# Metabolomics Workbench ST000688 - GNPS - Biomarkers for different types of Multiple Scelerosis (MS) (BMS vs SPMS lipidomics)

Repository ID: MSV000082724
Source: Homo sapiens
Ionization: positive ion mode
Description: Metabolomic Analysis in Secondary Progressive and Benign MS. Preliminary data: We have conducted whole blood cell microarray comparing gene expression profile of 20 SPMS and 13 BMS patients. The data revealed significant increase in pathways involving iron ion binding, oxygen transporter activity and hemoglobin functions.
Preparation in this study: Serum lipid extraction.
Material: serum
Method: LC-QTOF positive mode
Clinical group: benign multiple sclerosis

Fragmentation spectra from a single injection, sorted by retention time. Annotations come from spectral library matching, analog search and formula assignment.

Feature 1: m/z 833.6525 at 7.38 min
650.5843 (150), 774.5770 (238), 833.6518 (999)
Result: Lipid SM 42:3;O2 (C47H91N2O6P, [M+Na]+); chains and positions are not fixed. (p = 0.97).
Fragment ions: 774.5770 C44H82NNaO6P+ (loss of C3H9N) | 833.6518 C47H91N2NaO6P+ precursor

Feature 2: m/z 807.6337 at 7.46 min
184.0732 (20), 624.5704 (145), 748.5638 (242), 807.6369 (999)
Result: Lipid SM 40:2;O2 (C45H89N2O6P, [M+Na]+); chains and positions are not fixed. (p = 0.99).
Fragment ions: 748.5638 C42H80NNaO6P+ (loss of C3H9N) | 807.6369 C45H89N2NaO6P+ precursor

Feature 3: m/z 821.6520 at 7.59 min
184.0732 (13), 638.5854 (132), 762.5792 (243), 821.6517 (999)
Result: Likely formula C46H91N2O6P ([M+Na]+, ion C46H91N2NaO6P+). Class: Sphingolipids. (p = 0.99).
Fragment ions: 762.5792 C43H82NNaO6P+ (loss of C3H9N) | 821.6517 C46H91N2NaO6P+ precursor

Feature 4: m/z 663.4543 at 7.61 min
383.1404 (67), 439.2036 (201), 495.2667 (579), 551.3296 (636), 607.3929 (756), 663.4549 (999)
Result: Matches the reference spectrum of Tris(2,4-di-tert-butylphenyl)phosphate. Formula C42H63O4P, ion [M+H]+, structure CC(C)(C)c1ccc(OP(=O)(Oc2ccc(C(C)(C)C)cc2C(C)(C)C)Oc2ccc(C(C)(C)C)cc2C(C)(C)C)c(C(C)(C)C)c1.
Fragment ions: 383.1404 C22H24O4P+ | 439.2036 C26H32O4P+ | 495.2667 C30H40O4P+ | 551.3296 C34H48O4P+ | 607.3929 C38H56O4P+ (loss of C4H8) | 663.4549 C42H64O4P+ precursor

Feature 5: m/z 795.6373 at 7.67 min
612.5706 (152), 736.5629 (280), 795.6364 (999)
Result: Likely formula C44H89N2O6P ([M+Na]+, ion C44H89N2NaO6P+). Class: Sphingolipids. (p = 0.95).
Fragment ions: 736.5629 C41H80NNaO6P+ (loss of C3H9N) | 795.6364 C44H89N2NaO6P+ precursor

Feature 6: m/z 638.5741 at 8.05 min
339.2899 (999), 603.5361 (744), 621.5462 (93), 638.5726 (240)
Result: Fragments are those of a diacylglycerol. Mass fits DG 18:1_18:1, C39H72O5, as [M+NH4]+. Chain lengths come from the fragments; sn-positions and double-bond positions are open.
Fragment ions: 339.2899 C21H39O3+ | 603.5361 C39H71O4+ (loss of H2O + NH3) | 621.5462 C39H73O5+ (loss of NH3) | 638.5726 C39H76NO5+ precursor

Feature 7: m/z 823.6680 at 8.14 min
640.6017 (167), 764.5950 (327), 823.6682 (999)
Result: Lipid SM 41:1;O2 (C46H93N2O6P, [M+Na]+); chains and positions are not fixed. (p = 0.95).
Fragment ions: 764.5950 C43H84NNaO6P+ (loss of C3H9N) | 823.6682 C46H93N2NaO6P+ precursor

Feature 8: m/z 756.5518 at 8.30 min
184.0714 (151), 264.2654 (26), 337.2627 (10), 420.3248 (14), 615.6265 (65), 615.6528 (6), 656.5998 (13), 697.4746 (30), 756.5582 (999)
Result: No confident match or formula.

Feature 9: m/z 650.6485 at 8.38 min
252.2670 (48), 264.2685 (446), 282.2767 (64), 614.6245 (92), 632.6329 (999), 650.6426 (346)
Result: Cer 18:1;O2/24:0, C42H83NO3, [M+H]+; ceramide by its class-specific fragments.
Fragment ions: 252.2670 C17H34N+ | 264.2685 C18H34N+ | 282.2767 C18H36NO+ | 614.6245 C42H80NO+ (loss of 2 H2O) | 632.6329 C42H82NO2+ (loss of H2O) | 650.6426 C42H84NO3+ precursor

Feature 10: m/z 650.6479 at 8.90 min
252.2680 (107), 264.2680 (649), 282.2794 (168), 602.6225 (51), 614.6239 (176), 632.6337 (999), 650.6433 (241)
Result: Cer 18:1;O2/24:0, C42H83NO3, [M+H]+; ceramide by its class-specific fragments.
Fragment ions: 252.2680 C17H34N+ | 264.2680 C18H34N+ | 282.2794 C18H36NO+ | 602.6225 C41H80NO+ (loss of CH4O2) | 614.6239 C42H80NO+ (loss of 2 H2O) | 632.6337 C42H82NO2+ (loss of H2O) | 650.6433 C42H84NO3+ precursor

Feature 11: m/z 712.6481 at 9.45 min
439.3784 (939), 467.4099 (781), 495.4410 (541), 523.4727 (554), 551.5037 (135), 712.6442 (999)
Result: Lipid: TG 40:0 (C43H82O6, [M+NH4]+).
Fragment ions: 439.3784 C27H51O4+ | 467.4099 C29H55O4+ | 495.4410 C31H59O4+ | 523.4727 C33H63O4+ | 551.5037 C35H67O4+ | 712.6442 C43H86NO6+ precursor

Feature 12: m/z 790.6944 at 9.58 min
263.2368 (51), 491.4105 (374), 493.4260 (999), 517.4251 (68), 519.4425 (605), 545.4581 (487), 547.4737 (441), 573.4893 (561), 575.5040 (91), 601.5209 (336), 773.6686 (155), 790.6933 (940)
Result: Lipid: TG 46:3 (C49H88O6, [M+NH4]+).
Fragment ions: 263.2368 C18H31O+ | 491.4105 C31H55O4+ | 493.4260 C31H57O4+ | 517.4251 C33H57O4+ | 519.4425 C33H59O4+ | 545.4581 C35H61O4+ | 547.4737 C35H63O4+ | 573.4893 C37H65O4+ | 575.5040 C37H67O4+ | 601.5209 C39H69O4+ | 773.6686 C49H89O6+ (loss of NH3) | 790.6933 C49H92NO6+ precursor

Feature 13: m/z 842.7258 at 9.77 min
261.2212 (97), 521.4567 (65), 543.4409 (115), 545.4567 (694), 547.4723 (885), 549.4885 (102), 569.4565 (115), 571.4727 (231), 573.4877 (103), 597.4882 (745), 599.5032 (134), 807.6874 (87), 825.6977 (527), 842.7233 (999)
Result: triacylglycerol; TG 50:5; C53H92O6; [M+NH4]+.
Fragment ions: 261.2212 C18H29O+ | 521.4567 C33H61O4+ | 543.4409 C35H59O4+ | 545.4567 C35H61O4+ | 547.4723 C35H63O4+ | 569.4565 C37H61O4+ | 571.4727 C37H63O4+ | 573.4877 C37H65O4+ | 597.4882 C39H65O4+ | 599.5032 C39H67O4+ | 807.6874 C53H91O5+ (loss of H2O + NH3) | 825.6977 C53H93O6+ (loss of NH3) | 842.7233 C53H96NO6+ precursor

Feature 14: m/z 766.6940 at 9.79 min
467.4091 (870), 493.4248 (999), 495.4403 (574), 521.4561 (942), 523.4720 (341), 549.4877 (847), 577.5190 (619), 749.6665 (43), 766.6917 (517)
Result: Lipid: TG 44:1 (C47H88O6, [M+NH4]+).
Fragment ions: 467.4091 C29H55O4+ | 493.4248 C31H57O4+ | 495.4403 C31H59O4+ | 521.4561 C33H61O4+ | 523.4720 C33H63O4+ | 549.4877 C35H65O4+ | 577.5190 C37H69O4+ | 749.6665 C47H89O6+ (loss of NH3) | 766.6917 C47H92NO6+ precursor

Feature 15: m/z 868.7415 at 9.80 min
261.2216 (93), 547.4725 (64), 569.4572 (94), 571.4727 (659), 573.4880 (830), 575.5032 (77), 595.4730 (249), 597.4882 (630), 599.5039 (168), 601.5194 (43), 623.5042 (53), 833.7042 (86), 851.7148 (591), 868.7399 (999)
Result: Lipid: TG 52:6 (C55H94O6, [M+NH4]+).
Fragment ions: 261.2216 C18H29O+ | 547.4725 C35H63O4+ | 569.4572 C37H61O4+ | 571.4727 C37H63O4+ | 573.4880 C37H65O4+ | 575.5032 C37H67O4+ | 595.4730 C39H63O4+ | 597.4882 C39H65O4+ | 599.5039 C39H67O4+ | 601.5194 C39H69O4+ | 623.5042 C41H67O4+ | 833.7042 C55H93O5+ (loss of H2O + NH3) | 851.7148 C55H95O6+ (loss of NH3) | 868.7399 C55H98NO6+ precursor

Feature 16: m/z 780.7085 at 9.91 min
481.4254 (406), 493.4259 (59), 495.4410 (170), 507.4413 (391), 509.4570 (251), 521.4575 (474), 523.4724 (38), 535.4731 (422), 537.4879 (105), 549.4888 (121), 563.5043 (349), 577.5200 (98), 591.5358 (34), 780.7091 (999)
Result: triacylglycerol; TG 45:1; C48H90O6; [M+NH4]+.
Fragment ions: 481.4254 C30H57O4+ | 493.4259 C31H57O4+ | 495.4410 C31H59O4+ | 507.4413 C32H59O4+ | 509.4570 C32H61O4+ | 521.4575 C33H61O4+ | 523.4724 C33H63O4+ | 535.4731 C34H63O4+ | 537.4879 C34H65O4+ | 549.4888 C35H65O4+ | 563.5043 C36H67O4+ | 577.5200 C37H69O4+ | 591.5358 C38H71O4+ | 780.7091 C48H94NO6+ precursor

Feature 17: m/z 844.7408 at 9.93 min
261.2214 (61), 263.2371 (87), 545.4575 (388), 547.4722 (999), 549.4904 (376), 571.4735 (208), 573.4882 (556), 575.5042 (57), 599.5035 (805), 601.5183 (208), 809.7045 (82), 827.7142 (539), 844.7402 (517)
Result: triacylglycerol; TG 50:4; C53H94O6; [M+NH4]+.
Fragment ions: 261.2214 C18H29O+ | 263.2371 C18H31O+ | 545.4575 C35H61O4+ | 547.4722 C35H63O4+ | 571.4735 C37H63O4+ | 573.4882 C37H65O4+ | 575.5042 C37H67O4+ | 599.5035 C39H67O4+ | 601.5183 C39H69O4+ | 809.7045 C53H93O5+ (loss of H2O + NH3) | 827.7142 C53H95O6+ (loss of NH3) | 844.7402 C53H98NO6+ precursor

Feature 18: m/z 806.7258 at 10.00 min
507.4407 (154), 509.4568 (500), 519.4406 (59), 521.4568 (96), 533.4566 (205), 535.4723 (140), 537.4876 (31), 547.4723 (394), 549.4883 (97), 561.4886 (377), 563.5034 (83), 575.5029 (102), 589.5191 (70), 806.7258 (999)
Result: [M+NH4]+ of TG 47:2, C50H92O6 (rule-based lipid annotation).
Fragment ions: 507.4407 C32H59O4+ | 509.4568 C32H61O4+ | 519.4406 C33H59O4+ | 521.4568 C33H61O4+ | 533.4566 C34H61O4+ | 535.4723 C34H63O4+ | 537.4876 C34H65O4+ | 547.4723 C35H63O4+ | 549.4883 C35H65O4+ | 561.4886 C36H65O4+ | 563.5034 C36H67O4+ | 575.5029 C37H67O4+ | 589.5191 C38H69O4+ | 806.7258 C50H96NO6+ precursor

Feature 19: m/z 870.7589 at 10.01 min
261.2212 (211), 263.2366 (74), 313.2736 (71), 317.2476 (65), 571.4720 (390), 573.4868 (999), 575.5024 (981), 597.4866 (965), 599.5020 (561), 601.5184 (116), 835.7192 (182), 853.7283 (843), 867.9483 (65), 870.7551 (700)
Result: Lipid: TG 52:5 (C55H96O6, [M+NH4]+).
Fragment ions: 261.2212 C18H29O+ | 263.2366 C18H31O+ | 313.2736 C19H37O3+ | 317.2476 C21H33O2+ | 571.4720 C37H63O4+ | 573.4868 C37H65O4+ | 575.5024 C37H67O4+ | 597.4866 C39H65O4+ | 599.5020 C39H67O4+ | 601.5184 C39H69O4+ | 835.7192 C55H95O5+ (loss of H2O + NH3) | 853.7283 C55H97O6+ (loss of NH3) | 870.7551 C55H100NO6+ precursor

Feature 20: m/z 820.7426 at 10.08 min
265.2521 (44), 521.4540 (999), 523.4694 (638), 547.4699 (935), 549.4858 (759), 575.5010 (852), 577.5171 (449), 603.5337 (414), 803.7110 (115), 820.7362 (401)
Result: triacylglycerol; TG 48:2; C51H94O6; [M+NH4]+.
Fragment ions: 265.2521 C18H33O+ | 521.4540 C33H61O4+ | 523.4694 C33H63O4+ | 547.4699 C35H63O4+ | 549.4858 C35H65O4+ | 575.5010 C37H67O4+ | 577.5171 C37H69O4+ | 603.5337 C39H71O4+ | 803.7110 C51H95O6+ (loss of NH3) | 820.7362 C51H98NO6+ precursor

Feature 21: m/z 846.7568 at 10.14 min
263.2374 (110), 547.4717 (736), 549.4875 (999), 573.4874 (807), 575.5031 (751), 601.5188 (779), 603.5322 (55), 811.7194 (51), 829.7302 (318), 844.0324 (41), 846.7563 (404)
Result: Lipid: TG 50:3 (C53H96O6, [M+NH4]+).
Fragment ions: 263.2374 C18H31O+ | 547.4717 C35H63O4+ | 549.4875 C35H65O4+ | 573.4874 C37H65O4+ | 575.5031 C37H67O4+ | 601.5188 C39H69O4+ | 603.5322 C39H71O4+ | 811.7194 C53H95O5+ (loss of H2O + NH3) | 829.7302 C53H97O6+ (loss of NH3) | 846.7563 C53H100NO6+ precursor

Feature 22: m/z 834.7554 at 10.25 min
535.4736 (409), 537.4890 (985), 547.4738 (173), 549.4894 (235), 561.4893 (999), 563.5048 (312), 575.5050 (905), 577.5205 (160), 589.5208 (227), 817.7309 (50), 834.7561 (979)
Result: Level 3: TG 49:2 | C52H96O6 | [M+NH4]+.
Fragment ions: 535.4736 C34H63O4+ | 537.4890 C34H65O4+ | 547.4738 C35H63O4+ | 549.4894 C35H65O4+ | 561.4893 C36H65O4+ | 563.5048 C36H67O4+ | 575.5050 C37H67O4+ | 577.5205 C37H69O4+ | 589.5208 C38H69O4+ | 817.7309 C52H97O6+ (loss of NH3) | 834.7561 C52H100NO6+ precursor

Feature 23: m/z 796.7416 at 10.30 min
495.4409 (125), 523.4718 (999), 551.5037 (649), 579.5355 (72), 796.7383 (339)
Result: Level 3: TG 46:0 | C49H94O6 | [M+NH4]+.
Fragment ions: 495.4409 C31H59O4+ | 523.4718 C33H63O4+ | 551.5037 C35H67O4+ | 579.5355 C37H71O4+ | 796.7383 C49H98NO6+ precursor

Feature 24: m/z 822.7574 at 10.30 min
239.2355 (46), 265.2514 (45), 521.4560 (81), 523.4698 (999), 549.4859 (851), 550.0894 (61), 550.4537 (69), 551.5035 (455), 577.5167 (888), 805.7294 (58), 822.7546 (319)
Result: Lipid: TG 48:1 (C51H96O6, [M+NH4]+).
Fragment ions: 239.2355 C16H31O+ | 265.2514 C18H33O+ | 521.4560 C33H61O4+ | 523.4698 C33H63O4+ | 549.4859 C35H65O4+ | 551.5035 C35H67O4+ | 577.5167 C37H69O4+ | 805.7294 C51H97O6+ (loss of NH3) | 822.7546 C51H100NO6+ precursor

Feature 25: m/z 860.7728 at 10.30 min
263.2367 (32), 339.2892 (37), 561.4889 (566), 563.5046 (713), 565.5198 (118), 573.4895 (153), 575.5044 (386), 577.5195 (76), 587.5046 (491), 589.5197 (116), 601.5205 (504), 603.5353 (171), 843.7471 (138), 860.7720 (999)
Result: Level 3: TG 51:3 | C54H98O6 | [M+NH4]+.
Fragment ions: 263.2367 C18H31O+ | 339.2892 C21H39O3+ | 561.4889 C36H65O4+ | 563.5046 C36H67O4+ | 565.5198 C36H69O4+ | 573.4895 C37H65O4+ | 575.5044 C37H67O4+ | 577.5195 C37H69O4+ | 587.5046 C38H67O4+ | 589.5197 C38H69O4+ | 601.5205 C39H69O4+ | 603.5353 C39H71O4+ | 843.7471 C54H99O6+ (loss of NH3) | 860.7720 C54H102NO6+ precursor

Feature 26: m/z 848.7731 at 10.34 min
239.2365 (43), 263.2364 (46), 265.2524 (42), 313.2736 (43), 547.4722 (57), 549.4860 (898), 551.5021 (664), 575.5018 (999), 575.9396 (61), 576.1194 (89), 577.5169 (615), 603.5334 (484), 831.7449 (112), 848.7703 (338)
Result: Lipid: TG 50:2 (C53H98O6, [M+NH4]+).
Fragment ions: 239.2365 C16H31O+ | 263.2364 C18H31O+ | 265.2524 C18H33O+ | 313.2736 C19H37O3+ | 547.4722 C35H63O4+ | 549.4860 C35H65O4+ | 551.5021 C35H67O4+ | 575.5018 C37H67O4+ | 577.5169 C37H69O4+ | 603.5334 C39H71O4+ | 831.7449 C53H99O6+ (loss of NH3) | 848.7703 C53H102NO6+ precursor

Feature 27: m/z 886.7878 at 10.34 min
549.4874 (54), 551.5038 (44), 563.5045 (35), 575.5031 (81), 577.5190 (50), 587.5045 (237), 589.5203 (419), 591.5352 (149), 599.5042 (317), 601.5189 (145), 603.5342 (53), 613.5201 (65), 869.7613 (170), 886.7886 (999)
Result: Lipid: TG 53:4 (C56H100O6, [M+NH4]+). Only the total of carbons and double bonds is known.
Fragment ions: 549.4874 C35H65O4+ | 551.5038 C35H67O4+ | 563.5045 C36H67O4+ | 575.5031 C37H67O4+ | 577.5190 C37H69O4+ | 587.5045 C38H67O4+ | 589.5203 C38H69O4+ | 591.5352 C38H71O4+ | 599.5042 C39H67O4+ | 601.5189 C39H69O4+ | 603.5342 C39H71O4+ | 613.5201 C40H69O4+ | 869.7613 C56H101O6+ (loss of NH3) | 886.7886 C56H104NO6+ precursor

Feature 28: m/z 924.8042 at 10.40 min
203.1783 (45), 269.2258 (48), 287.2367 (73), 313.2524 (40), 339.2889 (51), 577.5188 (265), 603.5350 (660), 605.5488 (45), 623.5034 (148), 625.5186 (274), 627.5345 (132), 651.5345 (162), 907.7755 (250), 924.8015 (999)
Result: triacylglycerol; TG 56:6; C59H102O6; [M+NH4]+.
Fragment ions: 203.1783 C15H23+ | 269.2258 C20H29+ | 287.2367 C20H31O+ | 313.2524 C22H33O+ | 339.2889 C21H39O3+ | 577.5188 C37H69O4+ | 603.5350 C39H71O4+ | 605.5488 C39H73O4+ | 623.5034 C41H67O4+ | 625.5186 C41H69O4+ | 627.5345 C41H71O4+ | 651.5345 C43H71O4+ | 907.7755 C59H103O6+ (loss of NH3) | 924.8015 C59H106NO6+ precursor

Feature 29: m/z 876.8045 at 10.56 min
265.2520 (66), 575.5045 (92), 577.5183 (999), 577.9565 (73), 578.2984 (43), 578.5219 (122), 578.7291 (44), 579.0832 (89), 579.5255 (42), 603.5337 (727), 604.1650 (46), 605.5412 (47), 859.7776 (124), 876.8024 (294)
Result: [M+NH4]+ of TG 52:2, C55H102O6 (rule-based lipid annotation). Sum composition; the individual chains are not resolved.
Fragment ions: 265.2520 C18H33O+ | 575.5045 C37H67O4+ | 577.5183 C37H69O4+ | 603.5337 C39H71O4+ | 859.7776 C55H103O6+ (loss of NH3) | 876.8024 C55H106NO6+ precursor

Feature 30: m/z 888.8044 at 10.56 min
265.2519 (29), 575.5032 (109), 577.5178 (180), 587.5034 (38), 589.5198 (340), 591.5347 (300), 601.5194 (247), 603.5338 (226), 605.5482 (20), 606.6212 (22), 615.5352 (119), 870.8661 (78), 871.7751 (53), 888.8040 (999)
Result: Level 3: TG 53:3 | C56H102O6 | [M+NH4]+.
Fragment ions: 265.2519 C18H33O+ | 575.5032 C37H67O4+ | 577.5178 C37H69O4+ | 587.5034 C38H67O4+ | 589.5198 C38H69O4+ | 591.5347 C38H71O4+ | 601.5194 C39H69O4+ | 603.5338 C39H71O4+ | 605.5482 C39H73O4+ | 615.5352 C40H71O4+ | 871.7751 C56H103O6+ (loss of NH3) | 888.8040 C56H106NO6+ precursor

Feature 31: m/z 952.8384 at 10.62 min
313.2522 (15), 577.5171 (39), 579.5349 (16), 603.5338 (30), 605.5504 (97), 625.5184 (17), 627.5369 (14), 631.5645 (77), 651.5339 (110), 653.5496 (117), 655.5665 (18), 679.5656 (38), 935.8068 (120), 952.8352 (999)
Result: Lipid: TG 58:6 (C61H106O6, [M+NH4]+).
Fragment ions: 313.2522 C22H33O+ | 577.5171 C37H69O4+ | 579.5349 C37H71O4+ | 603.5338 C39H71O4+ | 605.5504 C39H73O4+ | 625.5184 C41H69O4+ | 627.5369 C41H71O4+ | 631.5645 C41H75O4+ | 651.5339 C43H71O4+ | 653.5496 C43H73O4+ | 655.5665 C43H75O4+ | 679.5656 C45H75O4+ | 935.8068 C61H107O6+ (loss of NH3) | 952.8352 C61H110NO6+ precursor

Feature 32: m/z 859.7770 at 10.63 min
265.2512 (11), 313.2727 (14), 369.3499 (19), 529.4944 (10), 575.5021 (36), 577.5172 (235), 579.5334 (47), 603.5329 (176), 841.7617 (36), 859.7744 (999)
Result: Likely formula C55H102O6 ([M+H]+, ion C55H103O6+). Class: Glycerolipids. (p = 0.99).
Fragment ions: 265.2512 C18H33O+ | 313.2727 C19H37O3+ | 369.3499 C27H45+ | 529.4944 C36H65O2+ | 575.5021 C37H67O4+ | 577.5172 C37H69O4+ | 579.5334 C37H71O4+ | 603.5329 C39H71O4+ | 841.7617 C55H101O5+ (loss of H2O) | 859.7744 C55H103O6+ precursor

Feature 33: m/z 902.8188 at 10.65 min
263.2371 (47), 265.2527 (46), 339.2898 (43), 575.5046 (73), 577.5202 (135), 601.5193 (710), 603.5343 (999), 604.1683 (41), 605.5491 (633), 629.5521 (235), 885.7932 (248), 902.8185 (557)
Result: Lipid: TG 54:3 (C57H104O6, [M+NH4]+).
Fragment ions: 263.2371 C18H31O+ | 265.2527 C18H33O+ | 339.2898 C21H39O3+ | 575.5046 C37H67O4+ | 577.5202 C37H69O4+ | 601.5193 C39H69O4+ | 603.5343 C39H71O4+ | 605.5491 C39H73O4+ | 629.5521 C41H73O4+ | 885.7932 C57H105O6+ (loss of NH3) | 902.8185 C57H108NO6+ precursor
